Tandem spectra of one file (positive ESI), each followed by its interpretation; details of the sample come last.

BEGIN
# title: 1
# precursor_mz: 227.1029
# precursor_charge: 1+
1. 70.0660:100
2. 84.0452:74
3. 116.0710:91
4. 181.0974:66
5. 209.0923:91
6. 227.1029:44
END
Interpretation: [M+H]+, C10H14N2O4, O=C1CCC(C(=O)N2CCCC2C(=O)O)N1, PyroGlu-Pro [level 2]. RT = 0.8 min.
Annotated peaks: m/z 70.0660 C4H8N+ pyrrolinium (proline/pyrrolidine immonium); m/z 84.0452 C4H6NO+ (*C1CCC(=O)N1); m/z 116.0710 C5H10NO2+; m/z 181.0974 C9H13N2O2+; m/z 209.0923 C10H13N2O3+; m/z 227.1029 precursor

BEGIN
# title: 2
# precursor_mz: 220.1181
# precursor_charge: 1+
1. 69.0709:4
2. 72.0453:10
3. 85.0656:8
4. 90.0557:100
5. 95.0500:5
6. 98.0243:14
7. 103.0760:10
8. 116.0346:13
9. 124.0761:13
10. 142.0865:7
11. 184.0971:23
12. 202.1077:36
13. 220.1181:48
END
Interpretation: [M+H]+, C9H17NO5, N(CCC(=O)O)C(=O)C(O)C(C)(C)CO, pantothenic acid [level 2]. RT = 0.8 min.
Annotated peaks: m/z 69.0709 C5H9+; m/z 72.0453 C3H6NO+; m/z 85.0656 C5H9O+; m/z 90.0557 C3H8NO2+; m/z 95.0500 C6H7O+; m/z 98.0243 C4H4NO2+; m/z 103.0760 C5H11O2+ (*C(O)C(C)(C)CO); m/z 116.0346 C4H6NO3+ (*C(=O)NCCC(=O)O); m/z 124.0761 C7H10NO+; m/z 142.0865 C7H12NO2+; m/z 184.0971 C9H14NO3+; m/z 202.1077 C9H16NO4+; m/z 220.1181 precursor

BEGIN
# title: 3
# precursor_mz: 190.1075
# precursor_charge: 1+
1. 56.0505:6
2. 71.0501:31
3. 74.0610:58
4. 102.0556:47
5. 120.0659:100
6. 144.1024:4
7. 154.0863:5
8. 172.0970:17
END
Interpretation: Composition C8H16NO4+; not identified further. (p = 1.00). RT = 0.7 min.
Annotated peaks: m/z 56.0505 C3H6N+; m/z 71.0501 C4H7O+; m/z 74.0610 C3H8NO+; m/z 102.0556 C4H8NO2+; m/z 120.0659 C4H10NO3+; m/z 144.1024 C7H14NO2+; m/z 154.0863 C8H12NO2+; m/z 172.0970 C8H14NO3+

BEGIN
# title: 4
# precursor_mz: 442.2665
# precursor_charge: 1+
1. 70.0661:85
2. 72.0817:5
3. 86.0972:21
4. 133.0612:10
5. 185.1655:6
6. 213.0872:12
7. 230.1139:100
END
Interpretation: Likely formula C20H35N5O6 ([M+H]+, ion C20H36N5O6+). (p = 1.00). RT = 0.9 min.
Annotated peaks: m/z 70.0661 C4H8N+; m/z 72.0817 C4H10N+; m/z 86.0972 C5H12N+; m/z 133.0612 C4H9N2O3+; m/z 185.1655 C10H21N2O+; m/z 213.0872 C9H13N2O4+; m/z 230.1139 C9H16N3O4+
Candidates for C20H35N5O6 [M+H]+, with the chance of each: 7% CC(C)CC(N)C(=O)NC(C(=O)N1CCCC1C(=O)NC(CC(N)=O)C(=O)O)C(C)C (in silico); 4% CCC(C)C(N)C(=O)NC(C(=O)N1CCCC1C(=O)NC(CC(N)=O)C(=O)O)C(C)C (in silico); 89% not listed

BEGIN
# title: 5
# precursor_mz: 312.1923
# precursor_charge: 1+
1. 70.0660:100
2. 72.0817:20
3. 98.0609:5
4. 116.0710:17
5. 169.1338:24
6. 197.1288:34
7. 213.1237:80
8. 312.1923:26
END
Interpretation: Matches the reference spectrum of Val-pro-pro. Formula C15H25N3O4, ion [M+H]+, structure CC(C)C(N)C(=O)N1CCCC1C(=O)N1CCCC1C(=O)O. RT = 0.7 min.
Annotated peaks: m/z 70.0660 C4H8N+ pyrrolinium (proline/pyrrolidine immonium); m/z 72.0817 C4H10N+ valine immonium; m/z 116.0710 C5H10NO2+ (*N1CCCC1C(=O)O); m/z 169.1338 C9H17N2O+ (*C1CCCN1C(=O)C(N)C(C)C); m/z 197.1288 C10H17N2O2+ (*C(=O)C1CCCN1C(=O)C(N)C(C)C); m/z 213.1237 C10H17N2O3+ (*N1CCCC1C(=O)N1CCCC1C(=O)O); m/z 312.1923 precursor

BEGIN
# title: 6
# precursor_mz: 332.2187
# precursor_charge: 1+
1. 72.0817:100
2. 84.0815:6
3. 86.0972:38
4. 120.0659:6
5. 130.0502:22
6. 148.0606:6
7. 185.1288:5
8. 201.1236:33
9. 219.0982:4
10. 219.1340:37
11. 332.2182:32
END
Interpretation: Likely formula C15H29N3O5 ([M+H]+, ion C15H30N3O5+). (p = 0.99). RT = 0.7 min.
Annotated peaks: m/z 72.0817 C4H10N+; m/z 84.0815 C5H10N+; m/z 86.0972 C5H12N+; m/z 120.0659 C4H10NO3+; m/z 130.0502 C5H8NO3+; m/z 148.0606 C5H10NO4+; m/z 185.1288 C9H17N2O2+; m/z 201.1236 C9H17N2O3+; m/z 219.0982 C8H15N2O5+; m/z 219.1340 C9H19N2O4+; m/z 332.2182 precursor
Candidates for C15H29N3O5 [M+H]+, with the chance of each: 29% Ile-Val-Thr, CCC(C)C(N)C(=O)NC(C(=O)NC(C(=O)O)C(C)O)C(C)C; 4% Val-Ile-Thr, CCC(C)C(NC(=O)C(N)C(C)C)C(=O)NC(C(=O)O)C(C)O; 3% Ile-Thr-Val, CCC(C)C(N)C(=O)NC(C(=O)NC(C(=O)O)C(C)C)C(C)O; 64% not listed

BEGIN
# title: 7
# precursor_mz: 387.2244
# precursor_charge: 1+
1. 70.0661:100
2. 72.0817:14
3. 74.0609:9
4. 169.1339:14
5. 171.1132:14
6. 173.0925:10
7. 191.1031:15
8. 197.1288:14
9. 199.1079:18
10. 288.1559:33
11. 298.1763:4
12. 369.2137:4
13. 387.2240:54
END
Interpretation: Likely formula C17H30N4O6 ([M+H]+, ion C17H31N4O6+). (p = 1.00). RT = 0.8 min.
Annotated peaks: m/z 70.0661 C4H8N+; m/z 72.0817 C4H10N+; m/z 74.0609 C3H8NO+; m/z 169.1339 C9H17N2O+; m/z 171.1132 C8H15N2O2+; m/z 173.0925 C7H13N2O3+; m/z 191.1031 C7H15N2O4+; m/z 197.1288 C10H17N2O2+; m/z 199.1079 C9H15N2O3+; m/z 288.1559 C12H22N3O5+; m/z 298.1763 C14H24N3O4+; m/z 369.2137 C17H29N4O5+; m/z 387.2240 precursor
Candidates for C17H30N4O6 [M+H]+, with the chance of each: 18% CC(NC(=O)C(NC(=O)C1CCCN1C(=O)C(N)C(C)C)C(C)O)C(=O)O (in silico); 82% not listed

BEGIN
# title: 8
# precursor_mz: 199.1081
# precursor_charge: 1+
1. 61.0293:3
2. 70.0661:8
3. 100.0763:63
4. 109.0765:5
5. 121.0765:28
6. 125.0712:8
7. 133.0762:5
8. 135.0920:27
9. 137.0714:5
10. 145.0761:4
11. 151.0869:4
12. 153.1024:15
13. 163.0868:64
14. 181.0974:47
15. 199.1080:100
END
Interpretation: Likely formula C9H14N2O3 ([M+H]+, ion C9H15N2O3+). Class: Diazines. (p = 0.97). RT = 0.7 min.
Annotated peaks: m/z 61.0293 C2H5O2+; m/z 70.0661 C4H8N+; m/z 100.0763 C5H10NO+; m/z 109.0765 C6H9N2+; m/z 121.0765 C7H9N2+; m/z 125.0712 C6H9N2O+; m/z 133.0762 C8H9N2+; m/z 135.0920 C8H11N2+; m/z 137.0714 C7H9N2O+; m/z 145.0761 C9H9N2+; m/z 151.0869 C8H11N2O+; m/z 153.1024 C8H13N2O+; m/z 163.0868 C9H11N2O+; m/z 181.0974 C9H13N2O2+; m/z 199.1080 precursor
Candidates for C9H14N2O3 [M+H]+, with the chance of each: 26% 2-Methyl-3-(2',3',4'-trihydroxybutyl)pyrazine, Cc1nccnc1CC(O)C(O)CO; 22% 4-(6-methylpyrazin-2-yl)butane-1,2,3-triol, Cc1cncc(CC(O)C(O)CO)n1; 52% not listed

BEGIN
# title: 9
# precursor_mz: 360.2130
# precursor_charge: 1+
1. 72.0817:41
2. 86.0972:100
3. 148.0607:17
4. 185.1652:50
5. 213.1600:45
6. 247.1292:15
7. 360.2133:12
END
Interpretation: Likely formula C16H29N3O6 ([M+H]+, ion C16H30N3O6+). (p = 0.99). RT = 0.8 min.
Annotated peaks: m/z 72.0817 C4H10N+; m/z 86.0972 C5H12N+; m/z 148.0607 C5H10NO4+; m/z 185.1652 C10H21N2O+; m/z 213.1600 C11H21N2O2+; m/z 247.1292 C10H19N2O5+; m/z 360.2133 precursor
Candidates for C16H29N3O6 [M+H]+, with the chance of each: 48% Ile-Val-Glu, CCC(C)C(N)C(=O)NC(C(=O)NC(CCC(=O)O)C(=O)O)C(C)C; 6% Leu-Val-Glu, CC(C)CC(N)C(=O)NC(C(=O)NC(CCC(=O)O)C(=O)O)C(C)C; 4% Val-Ile-Glu, CCC(C)C(NC(=O)C(N)C(C)C)C(=O)NC(CCC(=O)O)C(=O)O; 42% not listed

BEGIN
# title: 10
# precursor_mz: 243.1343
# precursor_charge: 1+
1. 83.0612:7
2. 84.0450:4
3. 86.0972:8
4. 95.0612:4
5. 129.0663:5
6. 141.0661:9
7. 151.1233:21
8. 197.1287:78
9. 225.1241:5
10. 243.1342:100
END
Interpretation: Likely formula C11H18N2O4 ([M+H]+, ion C11H19N2O4+). (p = 0.95). RT = 0.8 min.
Annotated peaks: m/z 83.0612 C4H7N2+; m/z 84.0450 C4H6NO+; m/z 86.0972 C5H12N+; m/z 95.0612 C5H7N2+; m/z 129.0663 C5H9N2O2+; m/z 141.0661 C6H9N2O2+; m/z 151.1233 C9H15N2+; m/z 197.1287 C10H17N2O2+; m/z 225.1241 C11H17N2O3+; m/z 243.1342 precursor

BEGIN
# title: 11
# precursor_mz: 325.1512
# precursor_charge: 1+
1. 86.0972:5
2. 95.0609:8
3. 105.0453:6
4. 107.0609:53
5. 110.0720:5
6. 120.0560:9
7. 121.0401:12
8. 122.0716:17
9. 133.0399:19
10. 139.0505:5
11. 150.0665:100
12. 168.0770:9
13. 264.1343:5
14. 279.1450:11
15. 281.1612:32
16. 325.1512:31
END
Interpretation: Likely formula C14H20N4O5 ([M+H]+, ion C14H21N4O5+). (p = 0.94). RT = 0.7 min.
Annotated peaks: m/z 86.0972 C5H12N+; m/z 95.0609 C5H7N2+; m/z 105.0453 C6H5N2+; m/z 107.0609 C6H7N2+; m/z 110.0720 C5H8N3+; m/z 120.0560 C6H6N3+; m/z 121.0401 C6H5N2O+; m/z 122.0716 C6H8N3+; m/z 133.0399 C7H5N2O+; m/z 139.0505 C6H7N2O2+; m/z 150.0665 C7H8N3O+; m/z 168.0770 C7H10N3O2+; m/z 264.1343 C13H18N3O3+; m/z 279.1450 C13H19N4O3+; m/z 281.1612 C13H21N4O3+; m/z 325.1512 precursor
Candidates for C14H20N4O5 [M+H]+, with the chance of each: 12% CCC(C)C(NC(=O)C1Cc2nc[nH]c2C(C(=O)O)N1)C(=O)O (in silico); 88% not listed

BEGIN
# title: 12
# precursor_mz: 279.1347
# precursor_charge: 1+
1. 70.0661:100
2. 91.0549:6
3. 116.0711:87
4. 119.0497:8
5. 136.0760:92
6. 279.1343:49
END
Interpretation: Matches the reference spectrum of tyrosyl-proline. Formula C14H18N2O4, ion [M+H]+, structure NC(Cc1ccc(O)cc1)C(=O)N1CCCC1C(=O)O. RT = 0.8 min.
Annotated peaks: m/z 70.0661 C4H8N+ pyrrolinium (proline/pyrrolidine immonium); m/z 91.0549 C7H7+ benzyl/tropylium; m/z 116.0711 C5H10NO2+ (*N1CCCC1C(=O)O); m/z 119.0497 C8H7O+; m/z 136.0760 C8H10NO+ tyrosine immonium; m/z 279.1343 precursor

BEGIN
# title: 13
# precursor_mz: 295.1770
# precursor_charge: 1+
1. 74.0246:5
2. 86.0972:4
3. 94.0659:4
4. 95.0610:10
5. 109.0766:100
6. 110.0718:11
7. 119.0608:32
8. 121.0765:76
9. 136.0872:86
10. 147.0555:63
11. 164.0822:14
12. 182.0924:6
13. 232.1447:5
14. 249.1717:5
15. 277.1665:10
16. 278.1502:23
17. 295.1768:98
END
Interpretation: Likely formula C14H22N4O3 ([M+H]+, ion C14H23N4O3+). (p = 0.93). RT = 0.7 min.
Annotated peaks: m/z 74.0246 C2H4NO2+; m/z 86.0972 C5H12N+; m/z 94.0659 C6H8N+; m/z 95.0610 C5H7N2+; m/z 109.0766 C6H9N2+; m/z 110.0718 C5H8N3+; m/z 119.0608 C7H7N2+; m/z 121.0765 C7H9N2+; m/z 136.0872 C7H10N3+; m/z 147.0555 C8H7N2O+; m/z 164.0822 C8H10N3O+; m/z 182.0924 C8H12N3O2+; m/z 232.1447 C13H18N3O+; m/z 249.1717 C13H21N4O+; m/z 277.1665 C14H21N4O2+; m/z 278.1502 C14H20N3O3+; m/z 295.1768 precursor

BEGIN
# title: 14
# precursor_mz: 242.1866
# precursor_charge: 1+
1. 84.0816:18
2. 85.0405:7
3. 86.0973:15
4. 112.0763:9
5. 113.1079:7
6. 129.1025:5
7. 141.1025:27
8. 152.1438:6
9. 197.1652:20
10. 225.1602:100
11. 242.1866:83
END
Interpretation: Likely formula C12H23N3O2 ([M+H]+, ion C12H24N3O2+). (p = 0.74). RT = 0.8 min.
Annotated peaks: m/z 84.0816 C5H10N+; m/z 85.0405 C3H5N2O+; m/z 86.0973 C5H12N+; m/z 112.0763 C6H10NO+; m/z 113.1079 C6H13N2+; m/z 129.1025 C6H13N2O+; m/z 141.1025 C7H13N2O+; m/z 152.1438 C10H18N+; m/z 197.1652 C11H21N2O+; m/z 225.1602 C12H21N2O2+; m/z 242.1866 precursor
Candidates for C12H23N3O2 [M+H]+, with the chance of each: 40% 3-(4-aminobutyl)-6-(2-methylpropyl)piperazine-2,5-dione, CC(C)CC1NC(=O)C(CCCCN)NC1=O; 10% 3-(4-aminobutyl)-6-[(2S)-butan-2-yl]piperazine-2,5-dione, CCC(C)C1NC(=O)C(CCCCN)NC1=O (in silico); 50% not listed

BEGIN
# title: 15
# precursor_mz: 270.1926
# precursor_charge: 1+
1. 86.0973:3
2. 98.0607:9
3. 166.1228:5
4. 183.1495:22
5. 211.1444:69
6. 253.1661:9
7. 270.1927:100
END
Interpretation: Likely formula C12H23N5O2 ([M+H]+, ion C12H24N5O2+). (p = 0.99). RT = 0.9 min.
Annotated peaks: m/z 86.0973 C5H12N+; m/z 98.0607 C5H8NO+; m/z 166.1228 C10H16NO+; m/z 183.1495 C10H19N2O+; m/z 211.1444 C11H19N2O2+; m/z 253.1661 C12H21N4O2+; m/z 270.1927 precursor
Candidates for C12H23N5O2 [M+H]+, with the chance of each: 44% cyclo(L-Leu-Arg), CC(C)CC1NC(=O)C(CCCNC(=N)N)NC1=O; 7% CCC(C)C1NC(=O)C(CCCNC(=N)N)NC1=O (in silico); 49% not listed

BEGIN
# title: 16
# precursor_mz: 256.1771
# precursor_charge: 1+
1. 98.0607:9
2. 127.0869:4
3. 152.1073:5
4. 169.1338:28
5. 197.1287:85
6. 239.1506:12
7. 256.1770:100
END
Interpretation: Likely formula C11H21N5O2 ([M+H]+, ion C11H22N5O2+). Class: Carboxylic acids and derivatives. (p = 0.97). RT = 0.7 min.
Annotated peaks: m/z 98.0607 C5H8NO+; m/z 127.0869 C6H11N2O+; m/z 152.1073 C9H14NO+; m/z 169.1338 C9H17N2O+; m/z 197.1287 C10H17N2O2+; m/z 239.1506 C11H19N4O2+; m/z 256.1770 precursor
Candidates for C11H21N5O2 [M+H]+, with the chance of each: 18% CC(C)C1NC(=O)C(CCCNC(=N)N)NC1=O (in silico); 82% not listed

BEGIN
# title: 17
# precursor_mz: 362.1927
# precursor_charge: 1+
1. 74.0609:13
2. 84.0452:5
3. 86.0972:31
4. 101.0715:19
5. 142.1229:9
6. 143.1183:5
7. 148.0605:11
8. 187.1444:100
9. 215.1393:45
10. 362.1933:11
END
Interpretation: Likely formula C15H27N3O7 ([M+H]+, ion C15H28N3O7+). (p = 0.99). RT = 0.7 min.
Annotated peaks: m/z 74.0609 C3H8NO+; m/z 84.0452 C4H6NO+; m/z 86.0972 C5H12N+; m/z 101.0715 C4H9N2O+; m/z 142.1229 C8H16NO+; m/z 143.1183 C7H15N2O+; m/z 148.0605 C5H10NO4+; m/z 187.1444 C9H19N2O2+; m/z 215.1393 C10H19N2O3+; m/z 362.1933 precursor

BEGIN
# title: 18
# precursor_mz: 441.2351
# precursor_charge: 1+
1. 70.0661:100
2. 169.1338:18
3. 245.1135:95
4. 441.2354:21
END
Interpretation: Likely formula C20H32N4O7 ([M+H]+, ion C20H33N4O7+). (p = 0.99). RT = 0.8 min.
Annotated peaks: m/z 70.0661 C4H8N+; m/z 169.1338 C9H17N2O+; m/z 245.1135 C10H17N2O5+; m/z 441.2354 precursor
Candidates for C20H32N4O7 [M+H]+, with the chance of each: 16% CC(C)C(NC(=O)C1CCCN1)C(=O)N1CCCC1C(=O)NC(CCC(=O)O)C(=O)O (in silico); 3% CC(C)C(N)C(=O)N1CCCC1C(=O)N1CCCC1C(=O)NC(CCC(=O)O)C(=O)O (in silico); 81% not listed

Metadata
Organism: Pseudomonas aeruginosa
Acquired on: Q Exactive Focus
Preparation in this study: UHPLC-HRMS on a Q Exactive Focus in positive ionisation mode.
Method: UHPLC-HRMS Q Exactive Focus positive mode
Genotype: M1 mutant
Strain: PA14
Data set: PA M1 PA14 dataset workshop material
Accession: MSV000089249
